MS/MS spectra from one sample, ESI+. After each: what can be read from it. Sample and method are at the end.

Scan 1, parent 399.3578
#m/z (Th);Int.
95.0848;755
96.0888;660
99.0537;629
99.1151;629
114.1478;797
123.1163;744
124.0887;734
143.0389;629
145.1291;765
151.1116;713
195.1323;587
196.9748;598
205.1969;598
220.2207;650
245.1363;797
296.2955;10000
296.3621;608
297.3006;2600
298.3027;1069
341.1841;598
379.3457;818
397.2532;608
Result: C23H47N2O3+; most likely C23H46N2O3 as [M+H]+. No structure assigned. Class: Carboxylic acids and derivatives. It comes off at 404 s.
Assigned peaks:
- m/z 95.0848 C7H11+
- m/z 123.1163 C9H15+
- m/z 151.1116 C10H15O+
- m/z 296.2955 C19H38NO+
Candidates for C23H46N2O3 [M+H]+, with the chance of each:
- pendecamaine, CCCCCCCCCCCCCCCC(=O)NCCC[N+](C)(C)CC(=O)[O-] (0.49)
- something else (0.51)

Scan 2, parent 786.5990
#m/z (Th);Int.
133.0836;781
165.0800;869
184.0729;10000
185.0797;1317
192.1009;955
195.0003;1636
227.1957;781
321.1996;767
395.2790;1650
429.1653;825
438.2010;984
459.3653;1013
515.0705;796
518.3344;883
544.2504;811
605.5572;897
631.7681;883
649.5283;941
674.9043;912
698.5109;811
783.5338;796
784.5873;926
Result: [M+H]+ of PC 36:2, C44H84NO8P (rule-based lipid annotation). It comes off at 401 s.
Assigned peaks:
- m/z 395.2790 C23H39O5+
- m/z 698.5109 C39H73NO7P+ (loss of C5H12O)

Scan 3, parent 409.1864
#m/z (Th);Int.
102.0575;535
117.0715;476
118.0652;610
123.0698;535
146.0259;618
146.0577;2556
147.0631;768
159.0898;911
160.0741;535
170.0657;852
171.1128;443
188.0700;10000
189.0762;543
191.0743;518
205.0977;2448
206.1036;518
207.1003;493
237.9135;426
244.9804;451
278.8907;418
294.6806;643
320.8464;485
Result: C22H25N4O4+; most likely C22H24N4O4 as [M+H]+. No structure assigned. Class: Carboxylic acids and derivatives. It comes off at 128 s.
Assigned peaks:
- m/z 118.0652 C8H8N+
- m/z 171.1128 C8H15N2O2+
- m/z 188.0700 C11H10NO2+
- m/z 205.0977 C11H13N2O2+

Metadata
Source given for the study: Homo sapiens
Mass spectrometer: maXis
Material: fermented food
Food sample: FF13
Project: CF Sputum vs. Food
MassIVE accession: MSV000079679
